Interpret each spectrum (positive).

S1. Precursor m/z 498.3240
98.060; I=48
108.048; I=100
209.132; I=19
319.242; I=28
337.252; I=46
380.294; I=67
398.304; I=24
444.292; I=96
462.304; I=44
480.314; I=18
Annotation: Ion formula C27H48NO5S+; adduct and structure open. Class: Steroids and steroid derivatives. Retention time: 334 s.
Fragment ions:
  98.060: C5H8NO+
  108.048: C3H10NOS+
  209.132: C16H17+
  319.242: C24H31+
  337.252: C24H33O+
  380.294: C26H38NO+
  398.304: C26H40NO2+
  444.292: C27H42NO2S+ (loss of 3 H2O)
  462.304: C27H44NO3S+ (loss of 2 H2O)
  480.314: C27H46NO4S+ (loss of H2O)

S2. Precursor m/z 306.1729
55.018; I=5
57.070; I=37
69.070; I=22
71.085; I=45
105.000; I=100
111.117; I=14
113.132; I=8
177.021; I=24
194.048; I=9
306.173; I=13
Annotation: Ion formula C14H28NO4S+; adduct and structure open. Class: Carboxylic acids and derivatives. Retention time: 334 s.
Fragment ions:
  55.018: C3H3O+
  57.070: C4H9+
  69.070: C5H9+
  71.085: C5H11+
  105.000: C3H5O2S+
  111.117: C8H15+
  113.132: C8H17+
  177.021: C6H9O4S+
  194.048: C6H12NO4S+
  306.173: C14H28NO4S+ (precursor)

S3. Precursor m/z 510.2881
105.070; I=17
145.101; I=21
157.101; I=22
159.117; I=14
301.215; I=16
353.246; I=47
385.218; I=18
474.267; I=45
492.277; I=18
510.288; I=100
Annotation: Ion formula C27H44NO6S+; adduct and structure open. Class: Steroids and steroid derivatives. Retention time: 335 s.
Fragment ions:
  105.070: C8H9+
  145.101: C11H13+
  157.101: C12H13+
  159.117: C12H15+
  301.215: C20H29O2+
  353.246: C24H33O2+
  385.218: C24H33O2S+
  474.267: C27H40NO4S+ (loss of 2 H2O)
  492.277: C27H42NO5S+ (loss of H2O)
  510.288: C27H44NO6S+ (precursor)

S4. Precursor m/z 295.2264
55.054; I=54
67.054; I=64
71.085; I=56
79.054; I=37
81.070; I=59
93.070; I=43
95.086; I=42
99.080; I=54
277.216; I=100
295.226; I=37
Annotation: Ion formula C18H31O3+; adduct and structure open. Retention time: 335 s.
Fragment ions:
  55.054: C4H7+
  67.054: C5H7+
  71.085: C5H11+
  79.054: C6H7+
  81.070: C6H9+
  93.070: C7H9+
  95.086: C7H11+
  99.080: C6H11O+
  277.216: C18H29O2+ (loss of H2O)
  295.226: C18H31O3+ (precursor)

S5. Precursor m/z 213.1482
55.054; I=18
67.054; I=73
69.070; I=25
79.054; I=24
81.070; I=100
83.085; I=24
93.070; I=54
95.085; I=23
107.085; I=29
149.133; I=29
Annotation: Ion formula C12H21O3+; adduct and structure open. Retention time: 336 s.
Fragment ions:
  55.054: C4H7+
  67.054: C5H7+
  69.070: C5H9+
  79.054: C6H7+
  81.070: C6H9+
  83.085: C6H11+
  93.070: C7H9+
  95.085: C7H11+
  107.085: C8H11+
  149.133: C11H17+ (loss of CH2O2 + H2O)

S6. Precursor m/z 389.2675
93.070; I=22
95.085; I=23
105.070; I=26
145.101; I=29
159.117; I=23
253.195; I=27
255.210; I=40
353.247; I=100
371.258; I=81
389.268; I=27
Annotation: Ion formula C24H37O4+; adduct and structure open. Retention time: 337 s.
Fragment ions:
  93.070: C7H9+
  95.085: C7H11+
  105.070: C8H9+
  145.101: C11H13+
  159.117: C12H15+
  253.195: C19H25+
  255.210: C19H27+
  353.247: C24H33O2+ (loss of 2 H2O)
  371.258: C24H35O3+ (loss of H2O)
  389.268: C24H37O4+ (precursor)

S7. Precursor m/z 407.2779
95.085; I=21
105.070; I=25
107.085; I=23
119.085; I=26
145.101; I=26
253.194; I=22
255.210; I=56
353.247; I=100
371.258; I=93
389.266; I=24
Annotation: Ion formula C24H39O5+; adduct and structure open. Class: Steroids and steroid derivatives. Retention time: 337 s.
Fragment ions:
  95.085: C7H11+
  105.070: C8H9+
  107.085: C8H11+
  119.085: C9H11+
  145.101: C11H13+
  255.210: C19H27+
  353.247: C24H33O2+ (loss of 3 H2O)
  371.258: C24H35O3+ (loss of 2 H2O)

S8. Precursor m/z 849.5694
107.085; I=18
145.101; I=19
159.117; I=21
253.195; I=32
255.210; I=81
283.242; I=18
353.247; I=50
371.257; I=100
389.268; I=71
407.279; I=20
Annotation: Ion formula C48H81O12+; adduct and structure open. Class: Steroids and steroid derivatives. Retention time: 338 s.
Fragment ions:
  107.085: C8H11+
  145.101: C11H13+
  159.117: C12H15+
  253.195: C19H25+
  255.210: C19H27+
  283.242: C21H31+
  353.247: C24H33O2+
  371.257: C24H35O3+
  389.268: C24H37O4+
  407.279: C24H39O5+

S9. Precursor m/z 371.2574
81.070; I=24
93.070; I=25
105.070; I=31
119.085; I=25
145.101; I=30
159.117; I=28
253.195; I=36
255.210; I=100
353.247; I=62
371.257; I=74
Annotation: Ion formula C24H35O3+; adduct and structure open. Class: Steroids and steroid derivatives. Possibly formed in the source. Retention time: 340 s.
Fragment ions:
  81.070: C6H9+
  93.070: C7H9+
  105.070: C8H9+
  119.085: C9H11+
  145.101: C11H13+
  159.117: C12H15+
  253.195: C19H25+
  255.210: C19H27+
  353.247: C24H33O2+ (loss of H2O)
  371.257: C24H35O3+ (precursor)

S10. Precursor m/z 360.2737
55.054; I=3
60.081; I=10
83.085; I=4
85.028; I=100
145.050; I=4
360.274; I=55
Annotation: Fragments are those of a acylcarnitine. Mass fits CAR 12:0;O, C19H37NO5, as [M+H]+. The places of the oxygens and of any double bond are not determined. Retention time: 340 s.
Fragment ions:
  60.081: C3H10N+
  85.028: C4H5O2+
  360.274: C19H38NO5+ (precursor)

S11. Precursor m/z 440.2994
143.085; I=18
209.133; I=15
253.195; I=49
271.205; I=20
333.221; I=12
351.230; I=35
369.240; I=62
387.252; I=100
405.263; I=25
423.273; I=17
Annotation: Ion C24H42NO6+, likely [M+NH4]+ of C24H38O6; structure open. Class: Steroids and steroid derivatives. Retention time: 342 s.
Candidates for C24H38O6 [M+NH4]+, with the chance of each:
  CC(C=CC(=O)O)C1CCC2C3C(O)C(O)C4CC(O)CCC4(C)C3CC(O)C12C 11%
  CC(CCC(=O)O)C1CCC2C3C(O)CC4CC(=O)C(O)CC4(C)C3CC(O)C12C 5%
  CC(C(=O)CC(=O)O)C1CCC2C3C(O)CC4CC(O)CCC4(C)C3CC(O)C12C (in silico) 4%
  CC(CCC(=O)O)C1CCC2C3C(O)CC4CC(O)CCC4(C)C3(O)CC(=O)C12C 4%
  other 76%
Fragment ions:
  143.085: C11H11+
  209.133: C16H17+
  387.252: C24H35O4+ (loss of 2 H2O + NH3)
  405.263: C24H37O5+ (loss of H2O + NH3)
  423.273: C24H39O6+ (loss of NH3)

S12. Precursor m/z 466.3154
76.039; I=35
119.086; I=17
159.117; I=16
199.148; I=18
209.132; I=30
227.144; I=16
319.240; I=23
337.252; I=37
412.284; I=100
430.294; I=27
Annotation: Neutral formula C26H43NO6 ([M+H]+); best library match glycocholic acid, SMILES CC(CCC(=O)NCC(=O)O)C1CCC2C3C(O)CC4CC(O)CCC4(C)C3CC(O)C12C. Isomers are not excluded. Class: Steroids and steroid derivatives. Retention time: 342 s.
Fragment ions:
  76.039: C2H6NO2+
  119.086: C9H11+
  159.117: C12H15+
  199.148: C15H19+
  209.132: C16H17+
  227.144: C16H19O+
  337.252: C24H33O+
  412.284: C26H38NO3+ (loss of 3 H2O)
  430.294: C26H40NO4+ (loss of 2 H2O)

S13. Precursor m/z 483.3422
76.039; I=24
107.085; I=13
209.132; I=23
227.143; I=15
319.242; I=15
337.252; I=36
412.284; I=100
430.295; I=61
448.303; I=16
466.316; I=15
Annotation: Formula C26H43NO6, ion [M+NH4]+. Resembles glycocholic acid (C1(C(C)CCC(=O)NCC(=O)O)CCC2C3C(O)CC4CC(O)CCC4(C)C3CC(O)C12C) but not peak for peak; possibly an isomer. Class: Lipids and lipid-like molecules > Steroids and steroid derivatives. Retention time: 343 s.
Fragment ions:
  76.039: C2H6NO2+
  107.085: C8H11+
  209.132: C16H17+
  227.143: C16H19O+
  319.242: C24H31+
  337.252: C24H33O+
  412.284: C26H38NO3+ (loss of H9NO3)
  430.295: C26H40NO4+ (loss of 2 H2O + NH3)

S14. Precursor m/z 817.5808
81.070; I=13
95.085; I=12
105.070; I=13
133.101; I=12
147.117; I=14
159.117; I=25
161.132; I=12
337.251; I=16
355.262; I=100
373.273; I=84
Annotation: Ion formula C48H81O10+; adduct and structure open. Class: Steroids and steroid derivatives. Retention time: 343 s.
Candidates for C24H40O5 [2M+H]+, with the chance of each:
  Muricholic acid, CC(CCC(=O)O)C1CCC2C3C(O)C(O)C4CC(O)CCC4(C)C3CCC12C 30%
  other 70%
Fragment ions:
  81.070: C6H9+
  95.085: C7H11+
  105.070: C8H9+
  133.101: C10H13+
  147.117: C11H15+
  159.117: C12H15+
  161.132: C12H17+
  337.251: C24H33O+
  355.262: C24H35O2+
  373.273: C24H37O3+

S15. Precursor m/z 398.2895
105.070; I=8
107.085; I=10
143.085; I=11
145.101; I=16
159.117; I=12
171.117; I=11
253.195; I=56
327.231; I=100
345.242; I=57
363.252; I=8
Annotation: Ion formula C22H40NO5+; adduct and structure open. Class: Steroids and steroid derivatives. Retention time: 343 s.
Fragment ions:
  105.070: C8H9+
  107.085: C8H11+
  143.085: C11H11+
  145.101: C11H13+
  159.117: C12H15+
  171.117: C13H15+
  253.195: C19H25+
  327.231: C22H31O2+ (loss of H9NO3)
  345.242: C22H33O3+ (loss of 2 H2O + NH3)
  363.252: C22H35O4+ (loss of H2O + NH3)

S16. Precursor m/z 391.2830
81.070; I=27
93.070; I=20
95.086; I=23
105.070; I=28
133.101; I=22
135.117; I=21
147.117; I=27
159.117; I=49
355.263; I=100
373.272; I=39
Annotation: Ion formula C24H39O4+; adduct and structure open. Class: Steroids and steroid derivatives. Retention time: 344 s.
Fragment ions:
  81.070: C6H9+
  93.070: C7H9+
  95.086: C7H11+
  105.070: C8H9+
  133.101: C10H13+
  135.117: C10H15+
  147.117: C11H15+
  159.117: C12H15+
  355.263: C24H35O2+ (loss of 2 H2O)
  373.272: C24H37O3+ (loss of H2O)

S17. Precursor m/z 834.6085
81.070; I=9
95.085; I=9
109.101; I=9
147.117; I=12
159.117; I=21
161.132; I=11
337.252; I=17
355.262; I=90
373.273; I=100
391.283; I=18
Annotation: Ion formula C48H84NO10+; adduct and structure open. Another ion of the same compound would help confirm this. Retention time: 344 s.
Fragment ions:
  81.070: C6H9+
  95.085: C7H11+
  109.101: C8H13+
  147.117: C11H15+
  159.117: C12H15+
  161.132: C12H17+
  337.252: C24H33O+
  355.262: C24H35O2+
  373.273: C24H37O3+
  391.283: C24H39O4+

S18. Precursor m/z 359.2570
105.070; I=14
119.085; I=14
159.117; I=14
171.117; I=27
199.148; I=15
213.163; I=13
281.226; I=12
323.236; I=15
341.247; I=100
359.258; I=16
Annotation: Ion formula C23H35O3+; adduct and structure open. Class: Steroids and steroid derivatives. Retention time: 346 s.
Fragment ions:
  105.070: C8H9+
  119.085: C9H11+
  159.117: C12H15+
  171.117: C13H15+
  199.148: C15H19+
  213.163: C16H21+
  281.226: C21H29+ (loss of C2H6O3)
  323.236: C23H31O+ (loss of 2 H2O)
  341.247: C23H33O2+ (loss of H2O)
  359.258: C23H35O3+ (precursor)

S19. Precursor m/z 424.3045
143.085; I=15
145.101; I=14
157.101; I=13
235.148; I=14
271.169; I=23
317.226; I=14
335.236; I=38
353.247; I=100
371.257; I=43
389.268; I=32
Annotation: Ion formula C24H42NO5+; adduct and structure open. Class: Steroids and steroid derivatives. Retention time: 346 s.
Fragment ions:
  143.085: C11H11+
  145.101: C11H13+
  157.101: C12H13+
  335.236: C24H31O+ (loss of H11NO4)
  353.247: C24H33O2+ (loss of H9NO3)
  371.257: C24H35O3+ (loss of 2 H2O + NH3)
  389.268: C24H37O4+ (loss of H2O + NH3)

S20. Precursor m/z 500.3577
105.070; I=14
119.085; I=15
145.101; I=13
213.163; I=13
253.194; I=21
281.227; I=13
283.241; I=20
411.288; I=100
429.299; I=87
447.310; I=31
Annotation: Ion formula C27H50NO7+; adduct and structure open. Class: Steroids and steroid derivatives. Retention time: 346 s.
Fragment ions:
  105.070: C8H9+
  119.085: C9H11+
  145.101: C11H13+
  213.163: C16H21+
  253.194: C19H25+
  411.288: C27H39O3+ (loss of H11NO4)
  429.299: C27H41O4+ (loss of H9NO3)
  447.310: C27H43O5+ (loss of 2 H2O + NH3)

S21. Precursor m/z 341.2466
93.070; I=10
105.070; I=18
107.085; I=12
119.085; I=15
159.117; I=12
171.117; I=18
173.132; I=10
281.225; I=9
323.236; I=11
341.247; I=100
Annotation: Ion formula C23H33O2+; adduct and structure open. Class: Steroids and steroid derivatives. Retention time: 347 s.
Fragment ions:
  93.070: C7H9+
  105.070: C8H9+
  107.085: C8H11+
  119.085: C9H11+
  159.117: C12H15+
  171.117: C13H15+
  173.132: C13H17+
  323.236: C23H31O+ (loss of H2O)
  341.247: C23H33O2+ (precursor)

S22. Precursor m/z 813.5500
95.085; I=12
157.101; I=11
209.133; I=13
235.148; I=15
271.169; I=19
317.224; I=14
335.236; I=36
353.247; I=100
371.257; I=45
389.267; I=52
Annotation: Ion formula C48H77O10+; adduct and structure open. Class: Steroids and steroid derivatives. Retention time: 348 s.
Fragment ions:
  95.085: C7H11+
  157.101: C12H13+
  209.133: C16H17+
  235.148: C18H19+
  271.169: C18H23O2+
  335.236: C24H31O+
  353.247: C24H33O2+
  371.257: C24H35O3+
  389.267: C24H37O4+

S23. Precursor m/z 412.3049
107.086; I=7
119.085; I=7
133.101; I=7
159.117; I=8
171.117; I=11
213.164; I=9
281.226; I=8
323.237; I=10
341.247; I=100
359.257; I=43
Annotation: Ion formula C23H42NO5+; adduct and structure open. Class: Steroids and steroid derivatives. Retention time: 348 s.
Fragment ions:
  107.086: C8H11+
  119.085: C9H11+
  133.101: C10H13+
  159.117: C12H15+
  171.117: C13H15+
  213.164: C16H21+
  281.226: C21H29+
  323.237: C23H31O+ (loss of H11NO4)
  341.247: C23H33O2+ (loss of H9NO3)
  359.257: C23H35O3+ (loss of 2 H2O + NH3)

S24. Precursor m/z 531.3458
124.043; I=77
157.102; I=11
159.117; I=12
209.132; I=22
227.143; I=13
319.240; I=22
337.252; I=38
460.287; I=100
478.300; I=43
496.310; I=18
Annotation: Ion C27H51N2O6S+, likely [M+NH4]+ of C27H47NO6S; structure open. Class: Steroids and steroid derivatives. Retention time: 349 s.
Candidates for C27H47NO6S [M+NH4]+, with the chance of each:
  CC(CCC(=O)NCCS(C)(=O)=O)C1CCC2C3C(O)CC4CC(O)CCC4(C)C3CC(O)C12C 45%
  other 55%
Fragment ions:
  124.043: C3H10NO2S+
  157.102: C12H13+
  159.117: C12H15+
  227.143: C16H19O+
  319.240: C16H35N2O2S+
  460.287: C27H42NO3S+ (loss of H9NO3)
  496.310: C27H46NO5S+ (loss of H2O + NH3)

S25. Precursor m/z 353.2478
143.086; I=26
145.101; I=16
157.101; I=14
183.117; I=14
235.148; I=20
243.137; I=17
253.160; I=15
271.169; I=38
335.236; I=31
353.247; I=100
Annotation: Ion formula C24H33O2+; adduct and structure open. Class: Steroids and steroid derivatives. Possibly formed in the source. Retention time: 349 s.
Fragment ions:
  143.086: C11H11+
  145.101: C11H13+
  157.101: C12H13+
  183.117: C14H15+
  235.148: C18H19+
  243.137: C16H19O2+
  271.169: C18H23O2+ (loss of C6H10)
  335.236: C24H31O+ (loss of H2O)
  353.247: C24H33O2+ (precursor)

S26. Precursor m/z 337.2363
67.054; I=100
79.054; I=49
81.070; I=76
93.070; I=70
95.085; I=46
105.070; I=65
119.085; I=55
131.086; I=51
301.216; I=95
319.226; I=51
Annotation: Ion C20H33O4+, likely [M+H]+ of C20H32O4; structure open. Retention time: 349 s.
Candidates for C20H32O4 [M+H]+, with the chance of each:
  PGB1, CCCCCC(O)C=CC1=C(CCCCCCC(=O)O)C(=O)CC1 16%
  other 84%
Fragment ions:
  67.054: C5H7+
  79.054: C6H7+
  81.070: C6H9+
  93.070: C7H9+
  95.085: C7H11+
  105.070: C8H9+
  119.085: C9H11+
  131.086: C10H11+
  301.216: C20H29O2+ (loss of 2 H2O)
  319.226: C20H31O3+ (loss of H2O)

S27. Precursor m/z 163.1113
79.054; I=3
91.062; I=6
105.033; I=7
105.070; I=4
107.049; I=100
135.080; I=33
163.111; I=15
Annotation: Ion formula C11H15O+; adduct and structure open. Retention time: 349 s.
Fragment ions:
  105.033: C7H5O+ (loss of C4H10)
  107.049: C7H7O+ (loss of C4H8)
  135.080: C9H11O+ (loss of C2H4)
  163.111: C11H15O+ (precursor)

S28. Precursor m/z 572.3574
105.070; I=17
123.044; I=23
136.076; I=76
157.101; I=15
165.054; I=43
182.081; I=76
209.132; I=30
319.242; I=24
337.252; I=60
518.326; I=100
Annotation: Neutral formula C33H49NO7 ([M+H]+); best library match Tyr-CA, SMILES CC(CCC(=O)NC(Cc1ccc(O)cc1)C(=O)O)C1CCC2C3C(O)CC4CC(O)CCC4(C)C3CC(O)C12C. Regioisomers cannot be ruled out by MS2. Retention time: 351 s.
Fragment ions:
  105.070: C8H9+
  123.044: C7H7O2+
  136.076: C8H10NO+ tyrosine immonium
  157.101: C12H13+
  165.054: C9H9O3+ (*C(Cc1ccc(O)cc1)C(=O)O)
  182.081: C9H12NO3+ (*NC(Cc1ccc(O)cc1)C(=O)O)
  209.132: C16H17+
  319.242: C24H31+
  337.252: C24H33O+
  518.326: C33H44NO4+ (loss of 3 H2O)

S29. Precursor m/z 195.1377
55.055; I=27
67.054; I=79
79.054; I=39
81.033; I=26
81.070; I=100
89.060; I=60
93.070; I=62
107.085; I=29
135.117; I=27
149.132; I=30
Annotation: Ion formula C12H19O2+; adduct and structure open. Retention time: 352 s.
Fragment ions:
  55.055: C4H7+
  67.054: C5H7+
  79.054: C6H7+
  81.033: C5H5O+
  81.070: C6H9+
  93.070: C7H9+
  107.085: C8H11+ (loss of C4H8O2)
  135.117: C10H15+ (loss of C2H4O2)
  149.132: C11H17+ (loss of CH2O2)

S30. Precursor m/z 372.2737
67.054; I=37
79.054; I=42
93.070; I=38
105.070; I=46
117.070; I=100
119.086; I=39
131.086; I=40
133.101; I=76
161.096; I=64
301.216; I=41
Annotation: Ion formula C20H38NO5+; adduct and structure open. Class: Fatty Acyls. Retention time: 354 s.
Fragment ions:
  67.054: C5H7+
  79.054: C6H7+
  93.070: C7H9+
  105.070: C8H9+
  117.070: C9H9+
  119.086: C9H11+
  131.086: C10H11+
  133.101: C10H13+
  161.096: C11H13O+
  301.216: C20H29O2+ (loss of H9NO3)

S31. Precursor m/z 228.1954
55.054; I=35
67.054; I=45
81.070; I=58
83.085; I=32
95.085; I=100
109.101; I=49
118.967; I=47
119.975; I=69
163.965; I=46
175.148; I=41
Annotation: Ion formula C13H26NO2+; adduct and structure open. Retention time: 354 s.
Fragment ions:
  55.054: C4H7+
  67.054: C5H7+
  81.070: C6H9+
  83.085: C6H11+
  95.085: C7H11+
  109.101: C8H13+
  175.148: C13H19+ (loss of 2 H2O + NH3)

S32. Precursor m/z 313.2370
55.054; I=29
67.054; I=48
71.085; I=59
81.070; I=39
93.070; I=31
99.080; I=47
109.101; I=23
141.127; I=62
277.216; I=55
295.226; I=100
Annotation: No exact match. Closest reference: FA 18:2;O ([M+H]+ 297.2424), shifted by +15.9949 (+O). That gives C18H32O4 ([M+H]+). Treat the relationship as a lead only. Retention time: 360 s.
Fragment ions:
  55.054: C4H7+
  67.054: C5H7+
  71.085: C5H11+
  81.070: C6H9+
  93.070: C7H9+
  99.080: C6H11O+
  109.101: C8H13+
  277.216: C18H29O2+ (loss of 2 H2O)
  295.226: C18H31O3+ (loss of H2O)

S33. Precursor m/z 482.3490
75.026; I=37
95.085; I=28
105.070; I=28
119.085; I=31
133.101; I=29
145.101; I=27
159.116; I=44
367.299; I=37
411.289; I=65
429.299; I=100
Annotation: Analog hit: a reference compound | CCC1C(O)C2C(CC(O)C3(C)C(C(C)CC(C)C(=O)O)CCC23)C2(C)CCC(O)CC12 | [M+NH4]+ | delta +13.9793 | +O -H2. That gives C27H44O6 ([M+NH4]+). Reads as CH2 oxidized to a carbonyl. The formula is firmer than the structure. Retention time: 360 s.
Fragment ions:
  95.085: C7H11+
  105.070: C8H9+
  119.085: C9H11+
  133.101: C10H13+
  145.101: C11H13+
  159.116: C12H15+
  411.289: C27H39O3+ (loss of H9NO3)
  429.299: C27H41O4+ (loss of 2 H2O + NH3)

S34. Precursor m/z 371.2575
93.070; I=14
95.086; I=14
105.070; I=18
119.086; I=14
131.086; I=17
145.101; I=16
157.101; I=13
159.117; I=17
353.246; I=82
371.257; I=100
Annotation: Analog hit: ChenoDeoxyCholic acid | CC(CCC(=O)O)C1CCC2C3C(O)CC4CC(O)CCC4(C)C3CCC12C | [M+H-H2O]+ | delta -4.0313 | -H4. That gives C24H35O3+. The link is tentative. Retention time: 361 s.
Fragment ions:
  93.070: C7H9+
  95.086: C7H11+
  105.070: C8H9+
  119.086: C9H11+
  131.086: C10H11+
  145.101: C11H13+
  157.101: C12H13+
  159.117: C12H15+
  353.246: C24H33O2+ (loss of H2O)
  371.257: C24H35O3+ (precursor)

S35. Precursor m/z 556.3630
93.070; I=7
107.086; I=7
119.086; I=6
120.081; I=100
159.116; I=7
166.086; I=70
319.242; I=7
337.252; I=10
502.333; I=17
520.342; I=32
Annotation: Phe-CA, CC(CCC(=O)NC(Cc1ccccc1)C(=O)O)C1CCC2C3C(O)CC4CC(O)CCC4(C)C3CC(O)C12C or a close isomer (C33H49NO6, [M+H]+). Class: Steroids and steroid derivatives. Retention time: 361 s.
Fragment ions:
  93.070: C7H9+
  107.086: C8H11+
  119.086: C9H11+
  120.081: C8H10N+
  159.116: C12H15+
  166.086: C9H12NO2+
  319.242: C24H31+
  337.252: C24H33O+
  502.333: C33H44NO3+ (loss of 3 H2O)
  520.342: C33H46NO4+ (loss of 2 H2O)

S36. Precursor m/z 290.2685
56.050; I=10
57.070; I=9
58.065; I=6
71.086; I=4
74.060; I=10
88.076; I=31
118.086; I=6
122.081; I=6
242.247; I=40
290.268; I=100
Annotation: Ion formula C16H36NO3+; adduct and structure open. Class: Organonitrogen compounds. Retention time: 362 s.
Fragment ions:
  56.050: C3H6N+
  57.070: C4H9+
  58.065: C3H8N+
  71.086: C5H11+
  74.060: C3H8NO+
  88.076: C4H10NO+
  118.086: C5H12NO2+
  122.081: C4H12NO3+
  242.247: C15H32NO+ (loss of CH4O2)
  290.268: C16H36NO3+ (precursor)

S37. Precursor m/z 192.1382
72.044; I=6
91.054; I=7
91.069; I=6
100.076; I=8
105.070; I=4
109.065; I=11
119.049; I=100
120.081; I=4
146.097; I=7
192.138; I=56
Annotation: [M+H]+ of DEET (C12H17NO); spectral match. CCN(CC)C(=O)c1cccc(C)c1. Class: Benzene and substituted derivatives. Retention time: 364 s.
Fragment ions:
  72.044: C3H6NO+
  91.054: C7H7+ (*c1cccc(C)c1)
  100.076: C5H10NO+ (*C(=O)N(CC)CC)
  109.065: C7H9O+ (loss of C5H9N)
  119.049: C8H7O+ (*C(=O)c1cccc(C)c1)
  192.138: C12H18NO+ (precursor)

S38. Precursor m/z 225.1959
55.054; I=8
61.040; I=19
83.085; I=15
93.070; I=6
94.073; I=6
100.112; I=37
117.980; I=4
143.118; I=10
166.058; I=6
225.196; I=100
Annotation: Best structure, with high confidence: Dicyclohexylurea, O=C(NC1CCCCC1)NC1CCCCC1 (C13H24N2O, [M+H]+). Class: Organic carbonic acids and derivatives. Retention time: 365 s.
Candidates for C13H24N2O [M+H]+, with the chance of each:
  Dicyclohexylurea, O=C(NC1CCCCC1)NC1CCCCC1 98%
  other 2%
Fragment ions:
  55.054: C4H7+
  83.085: C6H11+ (*C1CCCCC1)
  93.070: C7H9+
  100.112: C6H14N+ (*NC1CCCCC1)
  143.118: C7H15N2O+ (*NC(=O)NC1CCCCC1)
  225.196: C13H25N2O+ (precursor)

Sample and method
Species: Mus musculus
Instrument: Q Exactive
Preparation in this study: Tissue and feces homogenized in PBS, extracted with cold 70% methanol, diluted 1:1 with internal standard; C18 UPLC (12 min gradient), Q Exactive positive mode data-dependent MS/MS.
Genotype: Baat knockout
Extract: 70% methanol
Material: duodenum
Title: BAAT knockout mouse metabolome
